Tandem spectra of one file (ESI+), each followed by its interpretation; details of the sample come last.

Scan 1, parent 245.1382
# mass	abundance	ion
67.0549	3	C5H7+
79.0548	5	C6H7+
81.0705	6	C6H9+
93.0703	6	C7H9+
95.0859	4	C7H11+
107.0859	3	C8H11+
111.1171	6	C8H15+
119.0858	4	C9H11+
121.1014	34	C9H13+
135.1169	13	C10H15+
139.1117	19	C9H15O+
145.1012	8	C11H13+
163.1117	23	C11H15O+ loss of CH6O4
181.1222	10	C11H17O2+ loss of CH2O2 + H2O
185.1172	12	C10H17O3+ loss of C2H4O2
191.1067	5	C12H15O2+ loss of 3 H2O
227.1277	25	C12H19O4+ loss of H2O
245.1383	100	precursor
Annotation?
Ion formula C12H21O5+; adduct and structure open. (p = 1.00). Retention 6.8 min.

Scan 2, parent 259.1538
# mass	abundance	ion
81.0705	5	C6H9+
93.0704	4	C7H9+
111.1171	4	C8H15+
119.0856	4
121.1013	26	C9H13+
135.1169	9	C10H15+
139.1117	15	C9H15O+
145.1012	7	C11H13+
149.0961	5	C10H13O+
163.1117	19	C11H15O+ loss of C2H8O4
173.0961	4
181.1223	9	C11H17O2+ loss of C2H6O3
185.1172	10	C10H17O3+ loss of C3H6O2
191.1066	8	C12H15O2+ loss of CH8O3
217.9603	4
227.1277	21	C12H19O4+ loss of CH4O
245.1382	100	C12H21O5+ loss of CH2
259.1546	5	precursor
Annotation?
Likely formula C13H22O5 ([M+H]+, ion C13H23O5+). (p = 0.96). Retention 6.8 min.

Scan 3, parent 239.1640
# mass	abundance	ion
95.0860	11	C7H11+
97.0652	21	C6H9O+
99.0809	18	C6H11O+
109.1015	11	C8H13+
113.0602	15	C6H9O2+
119.0857	14	C9H11+
125.0597	16	C7H9O2+
127.1119	12	C8H15O+
133.1013	11	C10H13+
137.0962	24	C9H13O+
155.1066	28	C9H15O2+ loss of C5H8O
175.1481	12	C13H19+ loss of CH2O2 + H2O
177.1276	10	C12H17O+ loss of C2H6O2
193.1587	77	C13H21O+ loss of CH2O2
203.1430	11	C14H19O+ loss of 2 H2O
221.1171	11
221.1535	99	C14H21O2+ loss of H2O
239.1640	100	precursor
What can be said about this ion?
Ion formula C14H23O3+; adduct and structure open. (p = 1.00). Retention 6.8 min.

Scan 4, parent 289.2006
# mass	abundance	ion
71.0862	10	C5H11+
79.0549	9	C6H7+
95.0861	13	C7H11+
99.0810	12	C6H11O+
109.0650	8	C7H9O+
109.1014	9	C8H13+
113.0965	14	C7H13O+
119.0858	11	C9H11+
129.0548	17	C6H9O3+
135.0807	9	C9H11O+
137.0600	17	C8H9O2+
155.1066	13	C9H15O2+
175.1480	12	C13H19+
193.1585	61	C13H21O+ loss of C2H8O4
220.8545	39
221.1535	100	C14H21O2+ loss of CH8O3
239.1640	42	C14H23O3+ loss of CH6O2
271.1701	10
Which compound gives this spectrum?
Likely formula C15H28O5 ([M+H]+, ion C15H29O5+). (p = 0.94). Retention 6.8 min.

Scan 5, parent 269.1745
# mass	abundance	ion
95.0860	14	C7H11+
101.0601	54	C5H9O2+
105.0703	21	C8H9+
107.0859	46	C8H11+
123.1170	28	C9H15+
127.0755	19	C7H11O2+
129.0547	26	C6H9O3+
133.1010	12	C10H13+
139.0753	16	C8H11O2+
173.1324	23	C13H17+ loss of C2H8O4
175.1120	14	C12H15O+ loss of C3H10O3
191.1429	11	C13H19O+ loss of C2H6O3
193.1226	13	C12H17O2+ loss of C3H8O2
197.1325	35	C15H17+ loss of H8O4
215.1430	41	C15H19O+ loss of 3 H2O
233.1535	86	C15H21O2+ loss of 2 H2O
251.1640	100	C15H23O3+ loss of H2O
269.1746	42	precursor
What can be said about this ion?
Ion formula C15H25O4+; adduct and structure open. (p = 1.00). Retention 6.8 min.

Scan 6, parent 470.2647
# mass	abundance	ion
243.1127	4	C14H15N2O2+
257.1284	41	C15H17N2O2+
285.1231	45	C16H17N2O3+
317.1495	41	C17H21N2O4+
334.1800	3
347.1154	5
376.1909	5	C24H26NO3+ loss of C2H10N2O2
393.2169	3	C24H29N2O3+ loss of C2H7NO2
404.1855	3
408.2167	70	C25H30NO4+ loss of CH6N2O
421.2107	7
425.2430	18	C25H33N2O4+ loss of CH3NO
436.2127	2
453.2386	20	C26H33N2O5+ loss of NH3
470.2650	100	precursor
What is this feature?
Ion formula C26H36N3O5+; adduct and structure open. (p = 0.92). Retention 6.9 min.

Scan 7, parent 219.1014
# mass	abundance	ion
131.0856	4
142.0777	20	C11H10+•
145.1014	4	C11H13+ loss of C2H2O3
157.1012	100	C12H13+ loss of CH2O3
159.0804	4	C11H11O+ loss of C2H4O2
173.0961	16	C12H13O+ loss of CH2O2
175.1117	85	C12H15O+ loss of CO2
183.0804	8	C13H11O+ loss of 2 H2O
201.0910	83	C13H13O2+ loss of H2O
219.1016	85	precursor
Best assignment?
Ion formula C13H15O3+; adduct and structure open. (p = 1.00). Retention 6.9 min.

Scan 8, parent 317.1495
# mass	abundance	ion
93.0703	4
99.0446	26	C5H7O2+
133.1014	4	C10H13+
152.0706	9	C8H10NO2+
167.1072	7	C10H15O2+
174.0908	5	C11H12NO+
175.1116	5	C12H15O+
203.1068	10	C13H15O2+
221.1165	6
229.1335	100	C14H17N2O+ loss of C3H4O3
239.1274	5	C13H19O4+ loss of C4H2N2
255.1493	19	C16H19N2O+ loss of CH2O3
257.0949	11
257.1284	68	C15H17N2O2+ loss of C2H4O2
271.1439	63	C16H19N2O2+ loss of CH2O2
289.1547	86	C16H21N2O3+ loss of CO
299.1389	59	C17H19N2O3+ loss of H2O
317.1520	43	precursor
What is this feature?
Likely formula C17H20N2O4 ([M+H]+, ion C17H21N2O4+). Likely class: Tetrapyrroles and derivatives. (p = 0.83). Retention 7.0 min.
Chance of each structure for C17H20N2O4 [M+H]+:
11% CCC1=C(C)C(=O)NC1=Cc1[nH]c(C=O)c(CCC(=O)O)c1C (in silico)
5% CCC1=C(C)C(=Cc2[nH]c(C=O)c(CCC(=O)O)c2C)NC1=O (in silico)
84% none of these

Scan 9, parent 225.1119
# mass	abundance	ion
67.0550	14	C5H7+
69.0706	10	C5H9+
95.0496	12	C6H7O+
95.0861	12	C7H11+
97.0288	14	C5H5O2+
107.0495	39	C7H7O+
109.0288	99	C6H5O2+
111.0808	24	C7H11O+
133.1012	36	C10H13+ loss of C2H4O4
139.1119	15	C9H15O+ loss of C3H2O3
143.0854	15	C11H11+ loss of CH6O4
160.9871	16
161.0961	68	C11H13O+ loss of CH2O2 + H2O
171.0804	37	C12H11O+ loss of 3 H2O
179.1066	15	C11H15O2+ loss of CH2O2
189.0910	90	C12H13O2+ loss of 2 H2O
207.1017	23	C12H15O3+ loss of H2O
225.1121	100	precursor
Annotation?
Likely formula C12H16O4 ([M+H]+, ion C12H17O4+). (p = 0.86). Retention 7.1 min.
Chance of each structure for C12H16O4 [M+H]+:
20% 7-(2,5-dioxocyclopent-3-en-1-yl)heptanoic acid, O=C(O)CCCCCCC1C(=O)C=CC1=O
80% none of these

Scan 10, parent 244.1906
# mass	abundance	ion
81.0704	5	C6H9+
83.0862	4
95.0860	5	C7H11+
97.1017	4
107.0858	3
121.1015	4
163.1481	11	C12H19+ loss of CH7NO3
173.1327	5	C13H17+ loss of H9NO3
180.1747	17	C12H22N+ loss of CH2O2 + H2O
181.1589	5	C12H21O+ loss of CH5NO2
198.1850	5	C12H24NO+ loss of CH2O2
208.1694	5	C13H22NO+ loss of 2 H2O
219.8445	8
226.1800	100	C13H24NO2+ loss of H2O
Best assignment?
Likely formula C13H25NO3 ([M+H]+, ion C13H26NO3+). (p = 0.98). Retention 7.1 min.
Chance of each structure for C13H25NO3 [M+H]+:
21% 13-amino-13-oxotridecanoic acid, NC(=O)CCCCCCCCCCCC(=O)O (in silico)
79% none of these

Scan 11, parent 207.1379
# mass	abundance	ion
85.0289	13	C4H5O2+
85.0653	17	C5H9O+
97.0652	20	C6H9O+
107.0859	12	C8H11+
109.0651	65	C7H9O+ loss of C6H10O
111.0807	67	C7H11O+ loss of C6H8O
119.0857	11	C9H11+ loss of C4H8O2
121.1014	13	C9H13+ loss of C4H6O2
123.0806	12	C8H11O+ loss of C5H8O
123.1170	14	C9H15+ loss of C4H4O2
147.1168	37	C11H15+ loss of C2H4O2
149.0961	25	C10H13O+ loss of C3H6O
151.0754	13	C9H11O2+ loss of C4H8
161.1324	12	C12H17+ loss of CH2O2
165.1273	31	C11H17O+ loss of C2H2O
171.1168	20	C13H15+ loss of 2 H2O
189.1273	64	C13H17O+ loss of H2O
207.1379	100	precursor
Identity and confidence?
Ion formula C13H19O2+; adduct and structure open. (p = 1.00). Retention 7.2 min.
Chance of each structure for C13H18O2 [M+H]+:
6% 4-Oxo-b-ionone, CC(=O)C=CC1=C(C)C(=O)CCC1(C)C
4% CC1=CCC2(O1)C(C)=CC(=O)CC2(C)C
4% 3,5,5-trimethyl-4-[(E)-3-oxobut-1-enyl]cyclohex-3-en-1-one, CC(=O)C=CC1=C(C)CC(=O)CC1(C)C
86% none of these

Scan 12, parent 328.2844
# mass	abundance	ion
95.0859	8	C7H11+
97.1019	4
140.1069	19	C8H14NO+
172.1331	100	C9H18NO2+
310.1798	46
328.2855	10	precursor
Which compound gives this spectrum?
Ion formula C19H38NO3+; adduct and structure open. (p = 0.97). Retention 7.2 min.

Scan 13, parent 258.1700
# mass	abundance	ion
107.0495	3
121.1014	9	C9H13+
133.0649	14	C9H9O+
145.1014	4
147.1169	5	C11H15+
149.0962	4
163.1116	14	C11H15O+ loss of C2H9NO3
191.1066	100	C12H15O2+ loss of CH9NO2
209.1172	57	C12H17O3+ loss of CH7NO
213.0906	4
What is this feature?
Likely formula C13H20O4 ([M+NH4]+, ion C13H24NO4+). (p = 0.97). Retention 7.2 min.

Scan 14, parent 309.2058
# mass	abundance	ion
81.0704	35	C6H9+
99.0444	9	C5H7O2+
105.0703	7	C8H9+
107.0858	9	C8H11+
109.0651	18	C7H9O+
119.0858	21	C9H11+
133.1012	12	C10H13+
161.0957	14	C11H13O+
173.1324	9	C13H17+
175.1120	6	C12H15O+
219.1380	7	C14H19O2+ loss of C4H10O2
233.1534	6	C15H21O2+ loss of C3H8O2
245.1899	14	C17H25O+ loss of CH2O2 + H2O
255.1742	8	C18H23O+ loss of 3 H2O
263.2005	9	C17H27O2+ loss of CH2O2
273.1846	100	C18H25O2+ loss of 2 H2O
291.1946	40
309.2049	24	precursor
What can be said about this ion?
Ion formula C18H29O4+; adduct and structure open. (p = 1.00). Retention 7.3 min.

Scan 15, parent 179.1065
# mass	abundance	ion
59.0499	2	C3H7O+
91.0546	2	C7H7+ loss of C4H8O2
93.0703	13	C7H9+ loss of C4H6O2
105.0703	4	C8H9+ loss of C3H6O2
107.0858	27	C8H11+ loss of C3H4O2
119.0857	2	C9H11+ loss of C2H4O2
121.0649	13	C8H9O+ loss of C3H6O
128.9508	8
133.1012	43	C10H13+ loss of CH2O2
135.1168	3	C10H15+ loss of CO2
137.0597	2	C8H9O2+ loss of C3H6
146.9612	6
161.0960	56	C11H13O+ loss of H2O
169.9772	4
179.1065	100	precursor
Identity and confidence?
Ion formula C11H15O2+; adduct and structure open. (p = 1.00). Retention 7.3 min.

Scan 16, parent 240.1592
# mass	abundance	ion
134.1045	5
152.1431	7	C10H18N+ loss of C3H4O3
180.1382	100	C11H18NO+ loss of C2H4O2
194.1539	32	C12H20NO+ loss of CH2O2
208.1333	7	C12H18NO2+ loss of CH4O
216.8732	12
216.8865	11
240.1595	31	precursor
What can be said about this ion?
Likely formula C13H21NO3 ([M+H]+, ion C13H22NO3+). Likely class: Carboxylic acids and derivatives. (p = 0.85). Retention 7.3 min.

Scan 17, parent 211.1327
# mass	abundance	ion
55.0549	19	C4H7+
81.0704	15	C6H9+
85.0654	64	C5H9O+
99.0445	100	C5H7O2+
101.0601	41	C5H9O2+
105.0704	22	C8H9+
107.0858	14	C8H11+
113.0599	68	C6H9O2+ loss of C6H10O
128.9508	55
133.1012	64	C10H13+ loss of C2H6O3
146.9612	53
147.1167	30	C11H15+ loss of CH2O2 + H2O
151.1115	35	C10H15O+ loss of C2H4O2
157.1011	17	C12H13+ loss of 3 H2O
169.9771	39
175.1118	52	C12H15O+ loss of 2 H2O
193.1224	75	C12H17O2+ loss of H2O
211.1330	46	precursor
Best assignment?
Ion formula C12H19O3+; adduct and structure open. (p = 1.00). Retention 7.3 min.

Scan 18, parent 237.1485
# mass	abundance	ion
109.1014	10	C8H13+
121.1014	5	C9H13+
133.1011	7	C10H13+
153.0546	6	C8H9O3+ loss of C6H12
159.1171	6	C12H15+ loss of C2H6O3
173.1323	6	C13H17+ loss of CH2O2 + H2O
177.0915	4	C11H13O2+ loss of C3H8O
177.1272	17	C12H17O+ loss of C2H4O2
191.1062	5	C12H15O2+ loss of C2H6O
191.1431	4	C13H19O+ loss of CH2O2
205.1335	7
213.9227	10
219.1382	20	C14H19O2+ loss of H2O
220.8716	5
220.8922	9
220.9098	14
220.9218	9
237.1484	100	precursor
Identity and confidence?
Ion formula C14H21O3+; adduct and structure open. (p = 0.99). Retention 7.4 min.

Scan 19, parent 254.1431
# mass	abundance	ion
194.1534	5
198.0807	100	C7H12N5S+ (*Nc1nc(NC2CC2)nc(SC)n1)
218.7695	10
222.1488	7
254.1433	98	precursor
Which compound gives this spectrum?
C11H19N5S, seen as [M+H]+; assigned to Irgarol, CSc1nc(NC2CC2)nc(NC(C)(C)C)n1. Likely class: Triazines. (p = 0.90). Retention 7.4 min.
Chance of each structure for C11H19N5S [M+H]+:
90% Irgarol, CSc1nc(NC2CC2)nc(NC(C)(C)C)n1
10% none of these

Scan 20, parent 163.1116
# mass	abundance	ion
69.0342	6	C4H5O+ loss of C7H10
79.0548	2
83.0497	2
91.0547	2
93.0704	17	C7H9+ loss of C4H6O
105.0702	4	C8H9+ loss of C3H6O
107.0859	47	C8H11+ loss of C3H4O
117.0701	2
119.0858	5	C9H11+ loss of C2H4O
121.0650	3	C8H9O+ loss of C3H6
121.1014	18	C9H13+ loss of C2H2O
135.0805	3	C9H11O+ loss of C2H4
135.1168	65	C10H15+ loss of CO
145.1012	31	C11H13+ loss of H2O
163.1117	100	precursor
Identity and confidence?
Ion formula C11H15O+; adduct and structure open. (p = 1.00). Retention 7.5 min.

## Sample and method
Source given for the study: environmental samples
Study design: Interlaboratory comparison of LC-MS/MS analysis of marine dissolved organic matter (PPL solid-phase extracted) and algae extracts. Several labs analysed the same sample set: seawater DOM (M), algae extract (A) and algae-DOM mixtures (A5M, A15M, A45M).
Sample metadata: method: laboratory 8; extract: PPL solid-phase extraction; material: algae extract
Dataset: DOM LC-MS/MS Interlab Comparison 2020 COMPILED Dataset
